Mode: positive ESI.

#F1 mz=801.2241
145.0288   10 (C9H5O2+) / 177.0546   100 (C10H9O3+) /
178.0582   12 / 207.0650   7 (C11H11O4+) /
313.0721   13 / 321.0970   8 (C16H17O7+) /
339.1070   7 (C16H19O8+) / 343.0813   41 (C18H15O7+) /
344.0858   8 / 367.0821   18 (C20H15O7+) /
397.0927   11 (C21H17O8+) / 409.0926   8 (C22H17O8+) /
427.1042   14 / 445.1138   19 (C22H21O10+) /
446.1165   4 / 463.1237   20 (C22H23O11+) /
464.1277   5
Result: isoscoparin 2''-[6-(E)-feruloylglucoside], COc1cc(C=CC(=O)OCC2OC(OC3C(c4c(O)cc5oc(-c6ccc(O)c(OC)c6)cc(=O)c5c4O)OC(CO)C(O)C3O)C(O)C(O)C2O)ccc1O or a close isomer (C38H40O19, [M+H]+). Class: Flavonoids. RT = 3.6 min

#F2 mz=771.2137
145.0282   11 (C9H5O2+) / 147.0436   7 (C9H7O2+) /
177.0546   100 (C10H9O3+) / 178.0582   10 /
283.0599   11 (C16H11O5+) / 313.0711   43 (C17H13O6+) /
314.0735   7 / 321.0969   10 (C16H17O7+) /
337.0697   18 (C19H13O6+) / 339.1071   6 (C16H19O8+) /
343.0804   5 (C18H15O7+) / 367.0817   14 (C20H15O7+) /
379.0826   9 (C21H15O7+) / 397.0926   15 (C21H17O8+) /
415.1027   16 (C21H19O9+) / 433.1140   19 (C21H21O10+) /
434.1157   5
Result: Ion formula C37H39O18+; adduct and structure open. Class: Flavonoids. RT = 3.6 min

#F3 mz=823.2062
177.0543   9 (C10H9O3+) / 178.0573   4 /
207.0648   2 (C11H11O4+) / 321.1026   2 (C9H21O12+) /
343.0850   3 (C9H20NaO12+) / 361.0916   2 (C18H17O8+) /
365.0625   3 (C18H14NaO7+) / 403.0094   2 /
403.1806   2 / 427.0144   2 (C16H11O14+) /
428.0184   2 (C14H13NaO14+•) / 445.1133   3 (C22H21O10+) /
467.0940   12 (C22H20NaO10+) / 468.0985   4 /
485.1082   15 (C24H21O11+) / 486.1152   4 (C24H22O11+•) /
487.0409   3 / 703.1625   7 (C34H32NaO15+) /
805.1924   3 (C38H38NaO18+) / 806.2016   2 (C38H39NaO18+•) /
821.2533   2 / 823.2043   100 (precursor)
Result: isoscoparin 2''-[6-(E)-feruloylglucoside], COc1cc(C=CC(=O)OCC2OC(OC3C(c4c(O)cc5oc(-c6ccc(O)c(OC)c6)cc(=O)c5c4O)OC(CO)C(O)C3O)C(O)C(O)C2O)ccc1O or a close isomer (C38H40O19, [M+Na]+). Class: Flavonoids. RT = 3.6 min.
Structure candidates for C38H40O19 [M+Na]+, most likely first: isoscoparin 2''-[6-(E)-feruloylglucoside], COc1cc(C=CC(=O)OCC2OC(OC3C(c4c(O)cc5oc(-c6ccc(O)c(OC)c6)cc(=O)c5c4O)OC(CO)C(O)C3O)C(O)C(O)C2O)ccc1O: 0.11 | COc1cc(C=CC(=O)OCC2OC(Oc3cc4oc(-c5ccc(O)c(OC)c5)cc(=O)c4c(O)c3C3OC(CO)C(O)C(O)C3O)C(O)C(O)C2O)ccc1O (in silico): 0.07 | something else: 0.82

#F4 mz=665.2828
140.0700   16 (C7H10NO2+) / 174.0550   11 (C10H8NO2+) /
204.0667   25 / 285.1248   17 /
303.1345   28 (C16H19N2O4+) / 313.1169   40 /
345.1473   9 / 407.1781   10 /
415.1511   10 (C21H23N2O7+) / 416.1634   17 (C26H24O5+•) /
433.1628   13 (C24H23N3O5+•) / 434.1714   16 (C24H24N3O5+) /
474.1654   78 (C26H24N3O6+) / 475.1748   58 (C28H27O7+) /
476.1813   34 (C26H26N3O6+) / 492.2418   19 /
506.1915   13 (C27H28N3O7+) / 507.2002   9 /
615.2452   100 (C33H35N4O8+) / 616.2484   32 /
617.2483   11 / 622.0273   34
Result: Likely formula C34H40N4O10 ([M+H]+, ion C34H41N4O10+). Class: Tetrapyrroles and derivatives. RT = 3.9 min

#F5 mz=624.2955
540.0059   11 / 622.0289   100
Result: No confident match or formula. RT = 4.2 min

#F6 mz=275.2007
79.0544   13 (C6H7+) / 81.0701   12 (C6H9+) /
91.0545   52 (C7H7+) / 93.0694   15 (C7H9+) /
95.0863   9 (C7H11+) / 105.0701   100 (C8H9+) /
107.0850   24 (C8H11+) / 117.0699   23 (C9H9+) /
119.0858   63 (C9H11+) / 121.1001   10 /
131.0853   30 (C10H11+) / 133.1007   75 (C10H13+) /
137.0945   9 / 145.1001   17 /
147.1171   32 (C11H15+) / 148.1222   8 /
149.0976   14 / 157.1005   11 (C12H13+) /
159.1163   25 (C12H15+) / 161.1315   15 (C12H17+) /
257.1875   8 / 275.1998   32 (precursor)
Result: Ion formula C18H27O2+; adduct and structure open. Class: Fatty Acyls. RT = 4.6 min

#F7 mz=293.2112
79.0546   36 (C6H7+) / 81.0698   68 (C6H9+) /
91.0552   76 / 93.0703   54 (C7H9+) /
95.0494   33 (C6H7O+) / 95.0853   77 (C7H11+) /
105.0704   100 (C8H9+) / 107.0485   26 (C7H7O+) /
107.0856   72 (C8H11+) / 109.0648   28 (C7H9O+) /
109.1007   35 (C8H13+) / 119.0849   46 (C9H11+) /
121.1012   51 (C9H13+) / 131.0854   47 (C10H11+) /
133.1018   91 (C10H13+) / 137.0959   29 (C9H13O+) /
145.1001   45 / 147.1175   32 (C11H15+) /
149.0963   38 (C10H13O+) / 159.1180   26 /
163.1130   27 / 275.2010   81 (C18H27O2+)
Result: Likely formula C18H28O3 ([M+H]+, ion C18H29O3+). RT = 4.6 min.
Structure candidates for C18H28O3 [M+H]+, most likely first: 10-OPDA, CCC=CCC1C=CC(=O)C1CCCCCCCC(=O)O: 0.10 | 8-[3-oxo-2-[(E)-pent-2-enyl]cyclopenten-1-yl]octanoic acid, CCC=CCC1=C(CCCCCCCC(=O)O)CCC1=O: 0.10 | something else: 0.80

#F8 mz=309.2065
81.0712   5 / 83.0491   10 (C5H7O+) /
84.0490   5 / 91.0569   6 /
93.0702   7 (C7H9+) / 95.0489   9 (C6H7O+) /
95.0862   10 (C7H11+) / 99.0448   12 (C5H7O2+) /
107.0852   10 (C8H11+) / 109.1019   7 (C8H13+) /
111.0438   100 (C6H7O2+) / 112.0473   8 /
119.0859   8 (C9H11+) / 123.0810   5 (C8H11O+) /
125.0963   7 (C8H13O+) / 133.1011   5 (C10H13+) /
147.0814   5 (C10H11O+) / 153.0903   6 (C9H13O2+) /
161.0961   13 (C11H13O+) / 175.1133   8 /
181.1241   7 / 273.1888   8
Result: Ion formula C18H29O4+; adduct and structure open. RT = 4.9 min

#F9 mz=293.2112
69.0699   20 (C5H9+) / 79.0543   50 (C6H7+) /
91.0546   48 (C7H7+) / 93.0702   32 (C7H9+) /
95.0487   75 (C6H7O+) / 95.0853   38 (C7H11+) /
105.0704   40 (C8H9+) / 107.0496   77 (C7H7O+) /
107.0849   42 (C8H11+) / 109.1035   18 /
117.0711   23 / 119.0850   64 (C9H11+) /
121.0639   23 (C8H9O+) / 121.0995   19 /
133.1008   36 (C10H13+) / 135.0811   100 (C9H11O+) /
145.1017   25 (C11H13+) / 149.0966   36 (C10H13O+) /
159.1166   19 (C12H15+) / 207.1380   31 (C13H19O2+) /
237.1457   19 / 275.2015   39 (C18H27O2+)
Result: Ion formula C18H29O3+; adduct and structure open. RT = 5.6 min

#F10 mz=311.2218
83.0491   42 (C5H7O+) / 91.0548   41 (C7H7+) /
93.0698   93 (C7H9+) / 95.0489   49 (C6H7O+) /
95.0856   51 (C7H11+) / 99.0453   37 /
105.0701   37 (C8H9+) / 107.0493   38 (C7H7O+) /
111.0438   95 (C6H7O2+) / 119.0844   44 /
121.1014   46 (C9H13+) / 133.1014   43 (C10H13+) /
135.0802   74 (C9H11O+) / 135.1164   45 (C10H15+) /
145.1008   47 (C11H13+) / 149.1313   38 /
159.1169   55 (C12H15+) / 167.1419   46 /
177.1280   39 (C12H17O+) / 237.1476   53 (C14H21O3+) /
275.2004   100 (C18H27O2+) / 293.2095   52
Result: Ion formula C18H31O4+; adduct and structure open. RT = 5.6 min

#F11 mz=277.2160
77.0404   7 / 79.0553   55 /
81.0703   33 (C6H9+) / 91.0556   40 /
93.0699   100 (C7H9+) / 95.0847   15 (C7H11+) /
105.0704   31 (C8H9+) / 107.0855   46 (C8H11+) /
109.1005   8 (C8H13+) / 117.0705   6 (C9H9+) /
119.0858   23 (C9H11+) / 121.1006   29 (C9H13+) /
123.1175   7 (C9H15+) / 131.0841   7 /
133.1004   19 (C10H13+) / 135.1174   34 (C10H15+) /
143.0845   5 / 147.0427   13 /
147.1180   10 / 149.1322   20 (C11H17+) /
161.1315   9 / 235.1686   7 (C15H23O2+)
Result: Ion formula C18H29O2+; adduct and structure open. RT = 6.3 min

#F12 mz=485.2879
98.9848   5 / 155.0106   21 (C3H8O5P+) /
173.0209   7 (C3H10O6P+) / 247.0534   5 /
257.2531   6 / 313.2738   100 (C19H37O3+) /
314.2769   23 / 315.2821   6 /
383.1578   5
Result: C22H45O9P, seen as [M+H]+: LPG 16:0. (lysophosphatidylglycerol). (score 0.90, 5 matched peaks). RT = 7.0 min

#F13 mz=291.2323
77.0386   13 (C6H5+) / 79.0542   67 (C6H7+) /
81.0701   29 (C6H9+) / 91.0543   64 (C7H7+) /
93.0706   100 (C7H9+) / 94.0746   16 /
95.0852   28 (C7H11+) / 105.0449   15 /
105.0687   27 / 107.0855   72 (C8H11+) /
108.0884   9 / 109.1020   18 (C8H13+) /
119.0605   9 / 119.0854   21 (C9H11+) /
121.1015   49 (C9H13+) / 131.0841   17 /
133.0992   29 / 135.1171   51 (C10H15+) /
145.0998   11 / 147.1171   26 (C11H15+) /
149.1325   24 (C11H17+) / 161.1301   13
Result: Ion formula C19H31O2+; adduct and structure open. Class: Fatty Acyls. RT = 7.2 min

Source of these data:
Organism: Acinonyx jubatus
Instrument: maXis
Material: Grass mix - kikuya / bermuda
Title: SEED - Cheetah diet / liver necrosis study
